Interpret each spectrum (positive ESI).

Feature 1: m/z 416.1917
159.1170|1.00 = C12H15+,160.1202|0.13,205.1227|0.11 = C13H17O2+,141.0187|0.10 = C6H5O4+,363.1447|0.08 = C19H23O7+ loss of 2 H2O + NH3,85.0286|0.07 = C4H5O2+,159.0288|0.05 = C6H7O5+,113.0235|0.05 = C5H5O3+,147.0808|0.04 = C10H11O+,131.0342|0.02,187.1124|0.02,89.0598|0.02,299.1275|0.02
Call: Likely formula C19H26O9 ([M+NH4]+, ion C19H30NO9+). Estimated probability 1.00. RT = 194 s

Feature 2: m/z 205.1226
163.0754|1.00 = C10H11O2+ loss of C3H6,159.1169|0.69 = C12H15+ loss of CH2O2,107.0493|0.37 = C7H7O+ loss of C6H10O,117.0701|0.22 = C9H9+ loss of C4H8O2,164.0789|0.12,205.1227|0.11 = C13H17O2+ precursor,119.0858|0.11 = C9H11+ loss of C4H6O2,177.0912|0.09 = C11H13O2+ loss of C2H4,160.1202|0.08,91.0543|0.05 = C7H7+,131.0859|0.04 = C10H11+ loss of C3H6O2,105.0700|0.04 = C8H9+,108.0526|0.03,118.0734|0.02
Call: The ion is C13H17O2+. Estimated probability 1.00. RT = 202 s

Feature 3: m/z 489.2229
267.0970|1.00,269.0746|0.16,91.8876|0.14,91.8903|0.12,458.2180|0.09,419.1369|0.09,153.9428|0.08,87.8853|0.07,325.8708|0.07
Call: Not annotated. RT = 203 s

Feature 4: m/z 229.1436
147.1172|1.00 = C11H15+ loss of CH6O4,229.1436|0.84 = C12H21O4+ precursor,165.1276|0.40 = C11H17O+ loss of CH2O2 + H2O,81.0701|0.26 = C6H9+,123.1171|0.21 = C9H15+,175.1121|0.20 = C12H15O+ loss of 3 H2O,121.1014|0.15 = C9H13+,157.1013|0.15 = C12H13+ loss of H8O4,119.0858|0.14 = C9H11+,105.0700|0.13 = C8H9+,148.1205|0.13,211.1332|0.12,91.0543|0.11 = C7H7+,195.1386|0.08,193.1230|0.08 = C12H17O2+ loss of 2 H2O,97.0649|0.07 = C6H9O+,107.0857|0.07 = C8H11+,69.0703|0.07 = C5H9+,67.0546|0.07 = C5H7+,133.1016|0.06 = C10H13+ loss of C2H8O4,95.0856|0.05 = C7H11+,166.1309|0.05,93.0699|0.04 = C7H9+,109.0649|0.04 = C7H9O+,83.0857|0.04 = C6H11+,79.0545|0.03 = C6H7+,149.0962|0.03,212.1367|0.03
Call: [M+H]+ of C12H20O4. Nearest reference: FA 12:2;O2; the fit is partial. Only the carbons, unsaturation and extra oxygens of the chain are known. RT = 217 s

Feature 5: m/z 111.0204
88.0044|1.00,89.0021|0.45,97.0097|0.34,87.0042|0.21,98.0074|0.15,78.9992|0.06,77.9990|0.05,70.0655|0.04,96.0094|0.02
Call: No annotation. RT = 220 s

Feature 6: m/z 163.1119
107.0493|1.00 = C7H7O+ loss of C4H8,135.0808|0.60 = C9H11O+ loss of C2H4,163.1118|0.35 = C11H15O+ precursor,108.0526|0.08,136.0842|0.05,139.9825|0.03
Call: The ion is C11H15O+. Estimated probability 1.00. RT = 223 s.
Candidates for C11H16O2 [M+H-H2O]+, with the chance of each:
1-(4-ethoxyphenyl)propan-1-ol, CCOc1ccc(C(O)CC)cc1, p=0.18
not listed, p=0.82

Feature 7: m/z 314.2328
85.0285|1.00 = C4H5O2+,314.2329|0.32 = C17H32NO4+ precursor,255.1122|0.19,60.0812|0.11 = C3H10N+,189.1123|0.08 = C9H17O4+,69.0702|0.08 = C5H9+,255.1593|0.06 = C14H23O4+ loss of C3H9N,297.1233|0.06,125.0965|0.06 = C8H13O+,107.0855|0.05 = C8H11+,83.0856|0.05 = C6H11+,153.1277|0.05 = C10H17O+,281.1750|0.05,97.1010|0.05 = C7H13+,81.0700|0.04 = C6H9+,123.0805|0.04 = C8H11O+,86.0319|0.04,109.1013|0.04,133.1013|0.03,91.8897|0.03,227.1181|0.03,95.0492|0.03,187.0894|0.03,250.9006|0.03,169.0855|0.03,127.1562|0.03,99.0807|0.03,93.0699|0.02
Call: Fragments are those of a acylcarnitine. Mass fits CAR 10:1, C17H31NO4, as [M+H]+. RT = 236 s

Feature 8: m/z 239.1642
181.0861|1.00 = C10H13O3+ loss of C4H10,205.1223|0.20 = C13H17O2+ loss of CH6O,90.9767|0.17,163.0753|0.15,223.1693|0.12,121.1014|0.11 = C9H13+,223.0967|0.10,95.0855|0.09 = C7H11+,159.1169|0.08 = C12H15+ loss of C2H8O3,81.0701|0.08 = C6H9+,123.0806|0.08 = C8H11O+,211.1694|0.07 = C13H23O2+ loss of CO,221.1537|0.07 = C14H21O2+ loss of H2O,239.1639|0.07 = C14H23O3+ precursor,107.0856|0.06 = C8H11+,93.0698|0.05 = C7H9+,147.1171|0.05 = C11H15+ loss of C3H8O3,109.1013|0.05 = C8H13+,111.0806|0.05 = C7H11O+,133.1013|0.05 = C10H13+,105.0700|0.04 = C8H9+,123.1170|0.04 = C9H15+,175.1484|0.04 = C13H19+ loss of CH2O2 + H2O,67.0546|0.04 = C5H7+,83.0856|0.04,85.0649|0.04,135.1172|0.04,97.0648|0.04
Call: The ion is C14H23O3+. Estimated probability 0.99. RT = 237 s

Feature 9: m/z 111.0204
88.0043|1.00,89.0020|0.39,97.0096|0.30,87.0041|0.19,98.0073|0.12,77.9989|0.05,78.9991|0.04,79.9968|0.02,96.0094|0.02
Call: No confident match or formula. RT = 255 s

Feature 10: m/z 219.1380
159.1169|1.00 = C12H15+ loss of C2H4O2,177.0912|0.71 = C11H13O2+ loss of C3H6,117.0701|0.23 = C9H9+,121.0650|0.19 = C8H9O+ loss of C6H10O,160.1203|0.12,90.9767|0.12,219.1383|0.12 = C14H19O2+ precursor,82.9450|0.11,178.0948|0.10,191.1074|0.08 = C12H15O2+ loss of C2H4,105.0701|0.07 = C8H9+,131.0860|0.06 = C10H11+ loss of C4H8O2,177.9677|0.04,176.9724|0.04,122.0685|0.03,118.0736|0.03,177.9755|0.03,90.9478|0.03,91.0543|0.03,121.1018|0.03,157.1011|0.02,135.0810|0.02,93.0701|0.02
Call: The ion is C14H19O2+. Estimated probability 1.00. RT = 259 s

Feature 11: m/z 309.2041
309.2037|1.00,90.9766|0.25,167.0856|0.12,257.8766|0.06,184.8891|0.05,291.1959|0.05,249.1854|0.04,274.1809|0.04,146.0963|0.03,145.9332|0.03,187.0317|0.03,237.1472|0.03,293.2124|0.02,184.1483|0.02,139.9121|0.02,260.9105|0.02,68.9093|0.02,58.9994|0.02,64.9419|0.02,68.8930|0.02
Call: No confident match or formula. RT = 260 s

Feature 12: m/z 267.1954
81.0701|1.00 = C6H9+,95.0856|0.95 = C7H11+,121.1014|0.70 = C9H13+,83.0857|0.64 = C6H11+,67.0546|0.64 = C5H7+,109.1013|0.63 = C8H13+,69.0702|0.61 = C5H9+,93.0700|0.58 = C7H9+,147.1170|0.47 = C11H15+,107.0856|0.38 = C8H11+,97.1013|0.36 = C7H13+,123.1170|0.36 = C9H15+,119.0858|0.35 = C9H11+,133.1016|0.34 = C10H13+,203.1798|0.31 = C15H23+ loss of CH2O2 + H2O,135.1172|0.30 = C10H15+,55.0548|0.29 = C4H7+,79.0544|0.28 = C6H7+,251.2006|0.26,249.1850|0.26 = C16H25O2+ loss of H2O,91.0543|0.23 = C7H7+,97.0648|0.22 = C6H9O+,233.1171|0.21,123.0807|0.20 = C8H11O+,131.0858|0.18 = C10H11+,149.1326|0.18 = C11H17+,105.0699|0.18 = C8H9+,151.1119|0.16 = C10H15O+
Call: The ion is C16H27O3+. Estimated probability 0.99. RT = 290 s

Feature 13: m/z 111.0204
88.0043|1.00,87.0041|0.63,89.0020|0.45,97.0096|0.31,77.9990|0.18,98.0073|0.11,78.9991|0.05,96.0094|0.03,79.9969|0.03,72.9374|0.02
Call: No annotation. RT = 322 s

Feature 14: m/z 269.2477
269.2475|1.00 = C17H33O2+ precursor,69.0703|0.47 = C5H9+,95.0856|0.41 = C7H11+,81.0701|0.34 = C6H9+,135.0032|0.32,109.1014|0.27 = C8H13+,83.0857|0.24 = C6H11+,97.1012|0.15 = C7H13+,135.1173|0.14 = C10H15+,123.1171|0.13 = C9H15+,55.0547|0.12 = C4H7+,67.0546|0.12 = C5H7+,123.0419|0.11,121.1014|0.10 = C9H13+,57.0704|0.10 = C4H9+,149.1325|0.10,93.0700|0.09 = C7H9+,99.0804|0.07 = C6H11O+,137.1328|0.07 = C10H17+,107.0854|0.06 = C8H11+,181.0836|0.06,71.0495|0.06 = C4H7O+,111.1171|0.06 = C8H15+,97.0649|0.06 = C6H9O+,163.1477|0.06,90.9768|0.06,77.0482|0.05,173.8249|0.05
Call: The ion is C17H33O2+. Estimated probability 1.00. RT = 357 s

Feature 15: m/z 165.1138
124.0873|1.00 = C6H10N3+ loss of C2H3N,120.0811|0.28,148.0873|0.27 = C8H10N3+ loss of NH3,107.0606|0.25 = C6H7N2+ loss of C2H6N2,84.9599|0.25,165.1136|0.19 = C8H13N4+ precursor,83.0606|0.16 = C4H7N2+ loss of C4H6N2,125.0714|0.10,59.0609|0.07 = C2H7N2+,115.9644|0.05,102.9704|0.05,125.0827|0.05 = C5H9N4+ loss of C3H4,91.8877|0.04,149.0712|0.03,125.0907|0.03,108.0640|0.03,121.0843|0.02,116.9722|0.02
Call: The ion is C8H13N4+. Estimated probability 1.00. RT = 380 s

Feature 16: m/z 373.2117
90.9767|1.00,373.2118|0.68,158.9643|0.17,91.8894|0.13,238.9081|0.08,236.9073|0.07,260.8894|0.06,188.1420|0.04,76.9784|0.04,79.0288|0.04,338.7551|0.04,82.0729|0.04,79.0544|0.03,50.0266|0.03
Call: No confident match or formula. RT = 389 s

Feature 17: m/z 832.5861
184.0738|1.00 = C5H15NO4P+,86.0966|0.30 = C5H12N+,146.9822|0.21,125.0002|0.05 = C2H6O4P+,60.0812|0.04,91.8886|0.03,185.0771|0.03,95.0857|0.02,81.0701|0.02
Call: Lipid PC 40:7 (C48H82NO8P, [M+H]+); chains and positions are not fixed. Estimated probability 0.90. RT = 389 s

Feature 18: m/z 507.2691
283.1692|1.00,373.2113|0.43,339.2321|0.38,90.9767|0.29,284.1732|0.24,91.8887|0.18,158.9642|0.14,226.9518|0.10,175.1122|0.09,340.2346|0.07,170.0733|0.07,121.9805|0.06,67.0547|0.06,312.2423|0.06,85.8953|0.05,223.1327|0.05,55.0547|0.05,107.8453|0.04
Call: No annotation. RT = 389 s

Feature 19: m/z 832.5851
184.0738|1.00 = C5H15NO4P+,86.0965|0.22 = C5H12N+,146.9821|0.18,125.0002|0.05 = C2H6O4P+,185.0773|0.04,60.0813|0.03,91.0543|0.02,71.0734|0.02
Call: Lipid PC 40:7 (C48H82NO8P, [M+H]+); chains and positions are not fixed. Estimated probability 0.91. RT = 400 s

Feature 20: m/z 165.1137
124.0872|1.00 = C6H10N3+ loss of C2H3N,148.0872|0.30 = C8H10N3+ loss of NH3,165.1136|0.24 = C8H13N4+ precursor,107.0605|0.21 = C6H7N2+ loss of C2H6N2,120.0811|0.20,83.0605|0.19 = C4H7N2+ loss of C4H6N2,125.0712|0.13,59.0609|0.10 = C2H7N2+,125.0824|0.10 = C5H9N4+ loss of C3H4,84.9598|0.08,115.9641|0.04,91.8886|0.04,123.0798|0.04,125.0904|0.03,149.0905|0.03,138.1030|0.02,66.0342|0.02,56.0500|0.02,123.0920|0.02,107.0856|0.02
Call: The ion is C8H13N4+. Estimated probability 1.00. RT = 400 s

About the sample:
Source: Homo sapiens
Acquired on: Q Exactive
Study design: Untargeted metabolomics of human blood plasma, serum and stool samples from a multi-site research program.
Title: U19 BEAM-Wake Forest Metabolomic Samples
Keywords: Serum, Plasma, Fecal
MassIVE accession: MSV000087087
